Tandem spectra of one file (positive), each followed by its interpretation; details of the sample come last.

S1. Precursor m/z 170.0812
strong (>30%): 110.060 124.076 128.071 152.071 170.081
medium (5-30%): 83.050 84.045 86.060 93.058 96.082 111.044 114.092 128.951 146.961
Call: Composition C8H12NO3+; not identified further. Elutes at 1.8 min.
Peaks: m/z 83.050 C5H7O+ loss of C3H5NO2; m/z 84.045 C4H6NO+ loss of C4H6O2; m/z 86.060 C4H8NO+ loss of C4H4O2; m/z 93.058 C6H7N+•; m/z 96.082 C6H10N+ loss of C2H2O3; m/z 110.060 C6H8NO+ loss of C2H4O2; m/z 111.044 C6H7O2+ loss of C2H5NO; m/z 114.092 C6H12NO+ loss of C2O2; m/z 124.076 C7H10NO+ loss of CH2O2; m/z 128.071 C6H10NO2+ loss of C2H2O; m/z 152.071 C8H10NO2+ loss of H2O; m/z 170.081 precursor

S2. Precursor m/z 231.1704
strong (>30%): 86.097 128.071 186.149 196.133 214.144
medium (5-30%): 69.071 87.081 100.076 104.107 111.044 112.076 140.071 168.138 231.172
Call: Composition C11H23N2O3+; not identified further. Likely class: Fatty Acyls. Elutes at 1.8 min.
Peaks: m/z 69.071 C5H9+ loss of C6H14N2O3; m/z 86.097 C5H12N+ loss of C6H11NO3; m/z 87.081 C5H11O+ loss of C6H12N2O2; m/z 100.076 C5H10NO+ loss of C6H13NO2; m/z 104.107 C5H14NO+ loss of C6H9NO2; m/z 111.044 C6H7O2+ loss of C5H16N2O; m/z 112.076 C6H10NO+ loss of C5H13NO2; m/z 128.071 C6H10NO2+ loss of C5H13NO; m/z 168.138 C10H18NO+ loss of CH5NO2; m/z 186.149 C10H20NO2+ loss of CH3NO; m/z 196.133 C11H18NO2+ loss of H2O + NH3; m/z 214.144 C11H20NO3+ loss of NH3; m/z 231.172 precursor

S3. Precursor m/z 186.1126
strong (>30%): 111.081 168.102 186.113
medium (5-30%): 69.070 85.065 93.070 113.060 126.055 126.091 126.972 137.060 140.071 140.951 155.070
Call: Composition C9H16NO3+; not identified further. Elutes at 1.8 min.
Peaks: m/z 69.070 C5H9+ loss of C4H7NO3; m/z 85.065 C5H9O+ loss of C4H7NO2; m/z 93.070 C7H9+ loss of C2H7NO3; m/z 111.081 C7H11O+ loss of C2H5NO2; m/z 113.060 C6H9O2+ loss of C3H7NO; m/z 126.055 C6H8NO2+ loss of C3H8O; m/z 126.091 C7H12NO+ loss of C2H4O2; m/z 137.060 C8H9O2+ loss of CH7NO; m/z 140.071 C7H10NO2+ loss of C2H6O; m/z 168.102 C9H14NO2+ loss of H2O; m/z 186.113 precursor

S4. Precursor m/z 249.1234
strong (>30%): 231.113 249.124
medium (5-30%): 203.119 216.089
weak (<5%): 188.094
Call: Composition C13H17N2O3+; not identified further. Elutes at 1.9 min.
Peaks: m/z 203.119 C12H15N2O+ loss of CH2O2; m/z 216.089 C12H12N2O2+•; m/z 231.113 C13H15N2O2+ loss of H2O; m/z 249.124 precursor

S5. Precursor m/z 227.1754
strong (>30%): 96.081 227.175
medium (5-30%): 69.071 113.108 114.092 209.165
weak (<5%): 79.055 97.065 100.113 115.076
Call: Composition C12H23N2O2+; not identified further. Elutes at 1.9 min.
Peaks: m/z 69.071 C5H9+ loss of C7H14N2O2; m/z 79.055 C6H7+ loss of C6H16N2O2; m/z 96.081 C6H10N+ loss of C6H13NO2; m/z 97.065 C6H9O+ loss of C6H14N2O; m/z 100.113 C6H14N+ loss of C6H9NO2; m/z 113.108 C6H13N2+ loss of C6H10O2; m/z 114.092 C6H12NO+ loss of C6H11NO; m/z 115.076 C6H11O2+ loss of C6H12N2; m/z 209.165 C12H21N2O+ loss of H2O; m/z 227.175 precursor

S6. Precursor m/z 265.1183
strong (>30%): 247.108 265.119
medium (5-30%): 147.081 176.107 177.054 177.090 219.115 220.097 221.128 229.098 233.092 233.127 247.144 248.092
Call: Composition C13H17N2O4+; not identified further. Elutes at 1.9 min.
Peaks: m/z 147.081 C10H11O+ loss of C3H6N2O3; m/z 176.107 C11H14NO+ loss of C2H3NO3; m/z 177.054 C10H9O3+ loss of C3H8N2O; m/z 220.097 C12H14NO3+ loss of CH3NO; m/z 229.098 C13H13N2O2+ loss of 2 H2O; m/z 233.092 C12H13N2O3+ loss of CH4O; m/z 247.108 C13H15N2O3+ loss of H2O; m/z 248.092 C13H14NO4+ loss of NH3; m/z 265.119 precursor

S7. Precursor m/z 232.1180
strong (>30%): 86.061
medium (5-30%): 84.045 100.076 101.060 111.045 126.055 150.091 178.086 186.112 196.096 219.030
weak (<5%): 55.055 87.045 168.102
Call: Ion C10H18NO5+, likely [M+H]+ of C10H17NO5; structure open. Likely class: Carboxylic acids and derivatives. Elutes at 1.9 min.
Possible structures for C10H17NO5 [M+H]+ (probability): 6-(3-carboxypropylamino)-6-oxohexanoic acid, O=C(O)CCCCC(=O)NCCCC(=O)O (in silico): 0.15; other: 0.85
Peaks: m/z 84.045 C4H6NO+ loss of C6H12O4; m/z 86.061 C4H8NO+ loss of C6H10O4; m/z 100.076 C5H10NO+ loss of C5H8O4; m/z 101.060 C5H9O2+ loss of C5H9NO3; m/z 111.045 C6H7O2+ loss of C4H11NO3; m/z 126.055 C6H8NO2+ loss of C4H10O3; m/z 150.091 C9H12NO+ loss of CH6O4; m/z 168.102 C9H14NO2+ loss of CH2O2 + H2O; m/z 178.086 C10H12NO2+ loss of 3 H2O; m/z 186.112 C9H16NO3+ loss of CH2O2

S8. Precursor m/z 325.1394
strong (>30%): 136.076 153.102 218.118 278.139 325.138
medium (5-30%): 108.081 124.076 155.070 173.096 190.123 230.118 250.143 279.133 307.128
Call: Composition C15H21N2O6+; not identified further. Elutes at 1.9 min.
Peaks: m/z 108.081 C7H10N+; m/z 124.076 C7H10NO+; m/z 136.076 C8H10NO+ loss of C7H11NO5; m/z 153.102 C8H13N2O+ loss of C7H8O5; m/z 155.070 C8H11O3+ loss of C7H10N2O3; m/z 173.096 C12H13O+ loss of C3H8N2O5; m/z 190.123 C12H16NO+ loss of C3H5NO5; m/z 218.118 C13H16NO2+ loss of C2H5NO4; m/z 230.118 C14H16NO2+ loss of CH5NO4; m/z 325.138 precursor

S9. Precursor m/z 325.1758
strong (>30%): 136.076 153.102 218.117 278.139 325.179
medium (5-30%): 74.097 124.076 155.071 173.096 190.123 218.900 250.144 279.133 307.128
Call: Best ion formula, uncertain: C16H25N2O5+. Elutes at 1.9 min.
Peaks: m/z 74.097 C4H12N+; m/z 124.076 C7H10NO+; m/z 136.076 C8H10NO+ loss of C8H15NO4; m/z 153.102 C8H13N2O+ loss of C8H12O4; m/z 155.071 C8H11O3+ loss of C8H14N2O2; m/z 173.096 C12H13O+ loss of C4H12N2O4; m/z 190.123 C12H16NO+ loss of C4H9NO4; m/z 218.117 C13H16NO2+ loss of C3H9NO3; m/z 250.144 C14H20NO3+ loss of C2H5NO2; m/z 278.139 C15H20NO4+ loss of CH5NO; m/z 325.179 precursor

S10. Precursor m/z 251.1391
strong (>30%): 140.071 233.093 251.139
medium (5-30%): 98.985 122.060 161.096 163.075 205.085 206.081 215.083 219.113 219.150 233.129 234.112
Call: Composition C13H19N2O3+; not identified further. Elutes at 2.0 min.
Peaks: m/z 122.060 C7H8NO+ loss of C6H11NO2; m/z 140.071 C7H10NO2+ loss of C6H9NO; m/z 161.096 C11H13O+ loss of C2H6N2O2; m/z 163.075 C10H11O2+ loss of C3H8N2O; m/z 206.081 C11H12NO3+ loss of C2H7N; m/z 219.113 C12H15N2O2+ loss of CH4O; m/z 233.129 C13H17N2O2+ loss of H2O; m/z 234.112 C13H16NO3+ loss of NH3; m/z 251.139 precursor

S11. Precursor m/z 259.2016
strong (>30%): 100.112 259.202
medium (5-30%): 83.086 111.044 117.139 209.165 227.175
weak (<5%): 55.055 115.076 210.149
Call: Ion C13H27N2O3+, likely [M+H]+ of C13H26N2O3; structure open. Likely class: Fatty Acyls. Elutes at 2.0 min.
Possible structures for C13H26N2O3 [M+H]+ (probability): methyl 6-(6-aminohexylamino)-6-oxohexanoate, COC(=O)CCCCC(=O)NCCCCCCN: 0.45; 7-(6-aminohexylamino)-7-oxoheptanoic acid, NCCCCCCNC(=O)CCCCCC(=O)O: 0.18; other: 0.37
Peaks: m/z 55.055 C4H7+; m/z 83.086 C6H11+ loss of C7H16N2O3; m/z 100.112 C6H14N+ loss of C7H13NO3; m/z 111.044 C6H7O2+ loss of C7H20N2O; m/z 115.076 C6H11O2+ loss of C7H16N2O; m/z 117.139 C6H17N2+ loss of C7H10O3; m/z 209.165 C12H21N2O+ loss of CH6O2; m/z 210.149 C12H20NO2+ loss of CH7NO; m/z 227.175 C12H23N2O2+ loss of CH4O; m/z 259.202 precursor

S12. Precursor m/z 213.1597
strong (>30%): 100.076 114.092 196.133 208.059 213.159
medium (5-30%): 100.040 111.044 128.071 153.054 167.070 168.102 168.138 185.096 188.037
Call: Composition C11H21N2O2+; not identified further. Elutes at 2.0 min.
Peaks: m/z 100.040 C4H6NO2+ loss of C7H15N; m/z 100.076 C5H10NO+ loss of C6H11NO; m/z 111.044 C6H7O2+ loss of C5H14N2; m/z 114.092 C6H12NO+ loss of C5H9NO; m/z 128.071 C6H10NO2+ loss of C5H11N; m/z 168.102 C9H14NO2+ loss of C2H7N; m/z 168.138 C10H18NO+ loss of CH3NO; m/z 196.133 C11H18NO2+ loss of NH3; m/z 213.159 precursor

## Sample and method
Source given for the study: environmental samples
Instrument: Q Exactive
Run details: setting: shipboard incubation experiment; material: seawater dissolved organic matter (PPL extract); method: LC-MS/MS positive mode, Q Exactive
Title: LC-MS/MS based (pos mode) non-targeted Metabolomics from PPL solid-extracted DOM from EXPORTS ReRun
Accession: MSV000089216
